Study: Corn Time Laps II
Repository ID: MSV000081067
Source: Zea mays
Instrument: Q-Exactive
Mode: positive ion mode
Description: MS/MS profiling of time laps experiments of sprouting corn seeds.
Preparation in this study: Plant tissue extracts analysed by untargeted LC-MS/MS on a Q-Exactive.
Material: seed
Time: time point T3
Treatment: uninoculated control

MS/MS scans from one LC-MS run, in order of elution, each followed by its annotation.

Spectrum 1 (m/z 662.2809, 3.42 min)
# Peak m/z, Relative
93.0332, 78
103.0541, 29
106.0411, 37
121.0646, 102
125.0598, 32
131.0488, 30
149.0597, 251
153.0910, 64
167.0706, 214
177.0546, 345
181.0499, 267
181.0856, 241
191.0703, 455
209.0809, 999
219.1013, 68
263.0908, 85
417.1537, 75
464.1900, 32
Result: Fragment formulas: 209.0809 C11H13O4+, 191.0703 C11H11O3+, 181.0856 C10H13O3+, 181.0499 C9H9O4+, 177.0546 C10H9O3+, 149.0597 C9H9O2+. C33H44NO13+; most likely C33H40O13 as [M+NH4]+. No structure assigned.

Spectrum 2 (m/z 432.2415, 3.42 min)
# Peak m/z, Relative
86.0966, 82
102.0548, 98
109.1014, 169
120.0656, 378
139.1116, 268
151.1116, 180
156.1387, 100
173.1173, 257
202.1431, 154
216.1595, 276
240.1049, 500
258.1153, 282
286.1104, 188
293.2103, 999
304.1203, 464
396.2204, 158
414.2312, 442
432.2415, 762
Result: Main product ions: 304.1203 C13H22NO5S+, 293.2103 C18H29O3+, 240.1049 C12H18NO2S+. C21H38NO6S+; most likely C21H37NO6S as [M+H]+. No structure assigned.

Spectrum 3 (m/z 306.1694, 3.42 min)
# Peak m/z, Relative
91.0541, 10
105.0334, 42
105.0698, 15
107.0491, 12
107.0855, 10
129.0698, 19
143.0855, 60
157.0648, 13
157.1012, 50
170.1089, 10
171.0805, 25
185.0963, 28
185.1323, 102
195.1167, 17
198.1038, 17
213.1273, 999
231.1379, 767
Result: Fragment formulas: 231.1379 C15H19O2+, 213.1273 C15H17O+, 185.1323 C14H17+, 157.1012 C12H13+, 143.0855 C11H11+, 105.0334 C7H5O+. The ion is C17H24NO4+.

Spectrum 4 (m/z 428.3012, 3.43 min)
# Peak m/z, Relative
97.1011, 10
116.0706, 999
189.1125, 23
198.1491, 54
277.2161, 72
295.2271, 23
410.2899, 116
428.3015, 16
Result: Assigned ions: 410.2899 C23H40NO5+, 116.0706 C5H10NO2+. Ion C23H42NO6+; neutral C23H41NO6, RDBE 4; structure open.

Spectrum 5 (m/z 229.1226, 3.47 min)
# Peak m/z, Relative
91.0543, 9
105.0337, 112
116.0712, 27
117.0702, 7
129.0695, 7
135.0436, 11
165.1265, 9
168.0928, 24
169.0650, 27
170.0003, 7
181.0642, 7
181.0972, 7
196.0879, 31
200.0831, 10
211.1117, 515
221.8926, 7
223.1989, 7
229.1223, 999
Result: Assigned ions: 211.1117 C15H15O+, 169.0650 C12H9O+, 105.0337 C7H5O+. The ion is C15H17O2+.

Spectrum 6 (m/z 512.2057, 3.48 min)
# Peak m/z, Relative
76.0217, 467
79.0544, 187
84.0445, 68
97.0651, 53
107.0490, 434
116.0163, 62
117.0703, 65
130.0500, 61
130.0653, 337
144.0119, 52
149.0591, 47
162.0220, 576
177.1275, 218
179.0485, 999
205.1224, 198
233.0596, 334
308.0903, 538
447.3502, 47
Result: Peaks explained: 308.0903 C10H18N3O6S+, 162.0220 C5H8NO3S+, 107.0490 C7H7O+, 76.0217 C2H6NS+. C23H34N3O8S+; most likely C23H33N3O8S as [M+H]+. No structure assigned.

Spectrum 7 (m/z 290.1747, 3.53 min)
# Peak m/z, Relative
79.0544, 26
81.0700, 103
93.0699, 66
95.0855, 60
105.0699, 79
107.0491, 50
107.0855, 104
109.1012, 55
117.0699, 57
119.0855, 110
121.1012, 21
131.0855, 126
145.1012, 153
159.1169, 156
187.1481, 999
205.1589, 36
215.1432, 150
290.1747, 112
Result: Peaks explained: 215.1432 C15H19O+, 187.1481 C14H19+, 159.1169 C12H15+, 145.1012 C11H13+. The ion is C17H24NO3+.

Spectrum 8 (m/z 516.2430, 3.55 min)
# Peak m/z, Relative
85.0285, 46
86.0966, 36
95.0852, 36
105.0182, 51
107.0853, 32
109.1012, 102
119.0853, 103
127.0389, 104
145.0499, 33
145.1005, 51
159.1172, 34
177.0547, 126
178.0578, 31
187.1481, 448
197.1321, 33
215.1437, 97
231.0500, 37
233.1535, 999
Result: Main product ions: 233.1535 C15H21O2+, 187.1481 C14H19+. C24H38NO11+; most likely C24H34O11 as [M+NH4]+. No structure assigned.

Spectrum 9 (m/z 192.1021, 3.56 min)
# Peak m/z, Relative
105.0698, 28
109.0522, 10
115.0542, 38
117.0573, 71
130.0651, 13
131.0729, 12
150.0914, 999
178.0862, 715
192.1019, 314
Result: Peaks explained: 178.0862 C10H12NO2+, 150.0914 C9H12NO+. The ion is C11H14NO2+. Class: Pyridines and derivatives.

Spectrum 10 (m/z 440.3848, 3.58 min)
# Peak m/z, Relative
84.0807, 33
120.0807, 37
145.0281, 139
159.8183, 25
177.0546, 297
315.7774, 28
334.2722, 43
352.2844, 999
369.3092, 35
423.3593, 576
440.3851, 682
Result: Peaks explained: 423.3593 C25H47N2O3+, 352.2844 C21H38NO3+, 177.0546 C10H9O3+, 145.0281 C9H5O2+. C25H50N3O3+; most likely C25H49N3O3 as [M+H]+. No structure assigned.

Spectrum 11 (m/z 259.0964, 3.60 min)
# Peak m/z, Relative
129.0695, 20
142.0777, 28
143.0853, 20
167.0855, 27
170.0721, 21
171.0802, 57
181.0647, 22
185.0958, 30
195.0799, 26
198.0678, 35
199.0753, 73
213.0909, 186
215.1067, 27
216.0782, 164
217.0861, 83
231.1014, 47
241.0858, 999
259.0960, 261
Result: Fragments: 241.0858 C15H13O3+, 217.0861 C13H13O3+, 213.0909 C14H13O2+. C15H15O4+; most likely C15H14O4 as [M+H]+. No structure assigned.

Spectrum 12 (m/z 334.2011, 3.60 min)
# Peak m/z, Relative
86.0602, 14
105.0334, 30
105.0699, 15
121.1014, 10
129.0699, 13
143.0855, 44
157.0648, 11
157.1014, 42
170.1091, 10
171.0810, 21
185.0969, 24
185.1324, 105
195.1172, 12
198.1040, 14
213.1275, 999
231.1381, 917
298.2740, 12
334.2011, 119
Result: Assigned ions: 231.1381 C15H19O2+, 213.1275 C15H17O+. The ion is C19H28NO4+.

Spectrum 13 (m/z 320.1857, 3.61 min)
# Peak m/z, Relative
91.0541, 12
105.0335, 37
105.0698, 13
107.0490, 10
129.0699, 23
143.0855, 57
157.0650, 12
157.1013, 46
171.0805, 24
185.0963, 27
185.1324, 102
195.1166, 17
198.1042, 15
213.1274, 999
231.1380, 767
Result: Peaks explained: 231.1380 C15H19O2+, 213.1274 C15H17O+, 185.1324 C14H17+, 157.1013 C12H13+, 143.0855 C11H11+. The ion is C18H26NO4+.

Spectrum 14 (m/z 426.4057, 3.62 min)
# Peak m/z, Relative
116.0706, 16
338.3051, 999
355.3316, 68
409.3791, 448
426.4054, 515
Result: Peaks explained: 409.3791 C25H49N2O2+, 338.3051 C21H40NO2+. C25H52N3O2+; most likely C25H51N3O2 as [M+H]+. No structure assigned.
Ranked candidates for C25H51N3O2 [M+H]+: CCCCCCCCCC(=O)CCCCCCCC(=O)NCCCNCCCCN (in silico), p=9%; CCCCCCCCCCC(=O)CCCCCCC(=O)NCCCNCCCCN (in silico), p=4%; other, p=87%

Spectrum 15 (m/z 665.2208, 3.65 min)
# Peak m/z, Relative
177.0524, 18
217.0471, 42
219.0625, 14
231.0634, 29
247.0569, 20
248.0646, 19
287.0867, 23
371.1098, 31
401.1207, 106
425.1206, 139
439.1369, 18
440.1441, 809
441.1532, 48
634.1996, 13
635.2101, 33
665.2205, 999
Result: Peaks explained: 635.2101 C32H36NaO12+, 401.1207 C19H22NaO8+, 217.0471 C10H10NaO4+. C33H38NaO13+; most likely C33H38O13 as [M+Na]+. No structure assigned.
Ranked candidates for C33H38O13 [M+Na]+: HDPP-syringaresinol, COc1cc(C(=O)C(CO)Oc2c(OC)cc(C3OCC4C(c5cc(OC)c(O)c(OC)c5)OCC34)cc2OC)cc(OC)c1O (in silico), p=23%; other, p=77%

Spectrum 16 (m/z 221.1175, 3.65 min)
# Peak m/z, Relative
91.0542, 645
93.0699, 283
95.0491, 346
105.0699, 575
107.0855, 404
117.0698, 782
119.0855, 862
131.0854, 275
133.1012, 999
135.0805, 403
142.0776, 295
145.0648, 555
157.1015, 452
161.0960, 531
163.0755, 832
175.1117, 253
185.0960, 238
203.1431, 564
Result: Fragment formulas: 163.0755 C10H11O2+, 133.1012 C10H13+, 119.0855 C9H11+. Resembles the [M+H-2H2O]+ spectrum of Dihydroartemisinin (CC1CCC2C(C)C(O)OC3OC4(C)CCC1C32OO4, m/z 249.1485); the precursor differs by -C2H4. That gives C13H17O3+. The formula is firmer than the structure.

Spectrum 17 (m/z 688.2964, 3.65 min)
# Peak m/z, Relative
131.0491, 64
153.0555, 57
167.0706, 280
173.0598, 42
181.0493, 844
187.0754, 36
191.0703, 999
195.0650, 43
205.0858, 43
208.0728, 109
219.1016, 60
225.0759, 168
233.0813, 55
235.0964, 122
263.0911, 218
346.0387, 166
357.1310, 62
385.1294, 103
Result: Assigned ions: 191.0703 C11H11O3+, 181.0493 C9H9O4+, 167.0706 C9H11O3+. C35H46NO13+; most likely C35H42O13 as [M+NH4]+. No structure assigned. Class: Furanoid lignans.

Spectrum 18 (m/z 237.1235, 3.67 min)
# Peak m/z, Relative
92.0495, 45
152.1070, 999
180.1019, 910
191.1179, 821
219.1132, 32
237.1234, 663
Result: Assigned ions: 191.1179 C11H15N2O+, 180.1019 C10H14NO2+, 152.1070 C9H14NO+, 92.0495 C6H6N+. C12H17N2O3+; most likely C12H16N2O3 as [M+H]+. No structure assigned. Class: Carboxylic acids and derivatives.
Ranked candidates for C12H16N2O3 [M+H]+: CCCCc1ccc(C(=O)NCC(=O)O)nc1 (in silico), p=22%; other, p=78%

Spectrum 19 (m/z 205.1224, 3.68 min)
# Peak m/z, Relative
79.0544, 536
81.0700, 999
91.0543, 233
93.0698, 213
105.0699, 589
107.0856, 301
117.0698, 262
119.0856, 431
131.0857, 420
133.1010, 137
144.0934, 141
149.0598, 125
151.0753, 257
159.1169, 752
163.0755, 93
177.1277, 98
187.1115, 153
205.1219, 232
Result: Fragment formulas: 159.1169 C12H15+, 131.0857 C10H11+, 119.0856 C9H11+, 105.0699 C8H9+, 81.0700 C6H9+, 79.0544 C6H7+. The ion is C13H17O2+.
Ranked candidates for C13H18O3 [M+H-H2O]+: Harzianolide, CC=CC=CCC1=C(CC(C)O)C(=O)OC1, p=9%; CC12C=CC3(OO1)C(C)(C)CC=CC3(C)O2, p=4%; other, p=87%

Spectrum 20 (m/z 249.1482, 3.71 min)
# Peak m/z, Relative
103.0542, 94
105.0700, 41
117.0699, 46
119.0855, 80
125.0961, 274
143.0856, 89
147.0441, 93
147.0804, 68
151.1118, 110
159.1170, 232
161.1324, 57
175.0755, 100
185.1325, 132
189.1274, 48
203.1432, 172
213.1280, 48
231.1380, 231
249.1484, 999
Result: Main product ions: 231.1380 C15H19O2+, 203.1432 C14H19O+, 159.1170 C12H15+, 125.0961 C8H13O+. C15H21O3+; most likely C15H20O3 as [M+H]+. No structure assigned.

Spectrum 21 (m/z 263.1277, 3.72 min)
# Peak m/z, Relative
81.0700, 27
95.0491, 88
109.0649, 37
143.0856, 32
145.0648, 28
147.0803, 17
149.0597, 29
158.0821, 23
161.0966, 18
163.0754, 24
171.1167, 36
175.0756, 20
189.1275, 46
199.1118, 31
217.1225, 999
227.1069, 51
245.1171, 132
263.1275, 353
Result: Assigned ions: 245.1171 C15H17O3+, 227.1069 C15H15O2+, 217.1225 C14H17O2+, 189.1275 C13H17O+. Level 3: related to the [M+H]+ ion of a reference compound, CC(C(=O)O)=C1CCC2(C)CCC(O)C(C)C2C1=O, with -H4 (-4.0313 Da). Ion C15H19O4+, neutral C15H18O4. Treat the relationship as a lead only.

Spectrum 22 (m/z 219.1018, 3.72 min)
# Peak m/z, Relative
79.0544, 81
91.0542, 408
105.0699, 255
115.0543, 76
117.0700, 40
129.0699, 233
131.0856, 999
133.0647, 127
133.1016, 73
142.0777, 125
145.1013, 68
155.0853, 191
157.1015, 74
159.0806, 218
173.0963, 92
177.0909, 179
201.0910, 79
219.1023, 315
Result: Assigned ions: 131.0856 C10H11+, 91.0542 C7H7+. The ion is C13H15O3+.

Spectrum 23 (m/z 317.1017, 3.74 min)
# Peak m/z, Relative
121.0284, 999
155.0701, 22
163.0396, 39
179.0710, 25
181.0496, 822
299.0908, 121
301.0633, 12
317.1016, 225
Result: Main product ions: 299.0908 C17H15O5+, 181.0496 C9H9O4+, 121.0284 C7H5O2+. C17H17O6+; most likely C17H16O6 as [M+H]+. No structure assigned.
Ranked candidates for C17H16O6 [M+H]+: COc1cc(O)c(C(=O)CC(=O)c2ccc(O)cc2)c(OC)c1, p=24%; other, p=76%

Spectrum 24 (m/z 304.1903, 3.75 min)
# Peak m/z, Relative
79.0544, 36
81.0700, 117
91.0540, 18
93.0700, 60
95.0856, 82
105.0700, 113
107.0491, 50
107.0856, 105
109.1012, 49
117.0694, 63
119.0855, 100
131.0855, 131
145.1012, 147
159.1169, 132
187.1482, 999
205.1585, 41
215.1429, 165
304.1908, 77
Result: The ion is C18H26NO3+.

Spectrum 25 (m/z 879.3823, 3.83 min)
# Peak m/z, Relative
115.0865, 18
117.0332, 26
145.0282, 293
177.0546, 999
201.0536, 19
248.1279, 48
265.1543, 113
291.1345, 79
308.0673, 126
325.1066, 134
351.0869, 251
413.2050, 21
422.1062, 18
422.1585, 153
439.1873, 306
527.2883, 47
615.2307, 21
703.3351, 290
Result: Fragments: 439.1873 C24H27N2O6+, 177.0546 C10H9O3+. C48H55N4O12+; most likely C48H54N4O12 as [M+H]+. No structure assigned.
Ranked candidates for C48H54N4O12 [M+H]+: COc1cc(C=CC(=O)NCCCCNC(=O)C=Cc2cc(OC)c3c(c2)C(C(=O)NCCCCNC(=O)C=Cc2ccc(O)c(OC)c2)C(c2ccc(O)c(OC)c2)O3)ccc1O (in silico), p=14%; other, p=86%

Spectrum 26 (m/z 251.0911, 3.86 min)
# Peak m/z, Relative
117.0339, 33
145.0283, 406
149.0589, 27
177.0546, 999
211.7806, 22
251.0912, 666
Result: Main product ions: 177.0546 C10H9O3+, 145.0283 C9H5O2+. The ion is C13H15O5+.
Ranked candidates: COc1cc(C=CC(=O)OCC2CO2)ccc1O as [M+H]+, p=17%; 1-feruloyl-glycerol, COc1cc(C=CC(=O)OCC(O)CO)ccc1O as [M+H-H2O]+, p=16%; other, p=67%

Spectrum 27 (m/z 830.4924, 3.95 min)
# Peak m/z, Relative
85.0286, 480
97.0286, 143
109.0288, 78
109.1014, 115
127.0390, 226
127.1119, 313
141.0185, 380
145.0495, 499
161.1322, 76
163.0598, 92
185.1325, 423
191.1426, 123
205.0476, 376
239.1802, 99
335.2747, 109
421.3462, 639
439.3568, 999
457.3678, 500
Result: Peaks explained: 457.3678 C30H49O3+, 439.3568 C30H47O2+, 421.3462 C30H45O+, 185.1325 C14H17+, 145.0495 C6H9O4+, 85.0286 C4H5O2+. C42H72NO15+; most likely C42H68O15 as [M+NH4]+. No structure assigned. Class: Steroids and steroid derivatives.

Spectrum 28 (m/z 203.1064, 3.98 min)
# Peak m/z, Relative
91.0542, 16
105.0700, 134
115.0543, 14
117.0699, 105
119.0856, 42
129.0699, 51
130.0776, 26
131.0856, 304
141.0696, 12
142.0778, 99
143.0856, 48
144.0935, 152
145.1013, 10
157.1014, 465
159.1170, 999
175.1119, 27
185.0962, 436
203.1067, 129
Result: Peaks explained: 185.0962 C13H13O+, 159.1170 C12H15+, 157.1014 C12H13+, 131.0856 C10H11+, 117.0699 C9H9+, 105.0700 C8H9+. The ion is C13H15O2+.

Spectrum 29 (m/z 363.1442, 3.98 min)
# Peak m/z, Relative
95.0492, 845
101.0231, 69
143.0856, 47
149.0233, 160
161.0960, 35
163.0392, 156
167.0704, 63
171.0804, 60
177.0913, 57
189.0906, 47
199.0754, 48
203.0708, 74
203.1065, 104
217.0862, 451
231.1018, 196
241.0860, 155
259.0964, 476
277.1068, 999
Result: Peaks explained: 277.1068 C15H17O5+, 259.0964 C15H15O4+, 95.0492 C6H7O+. C19H23O7+; most likely C19H22O7 as [M+H]+. No structure assigned.
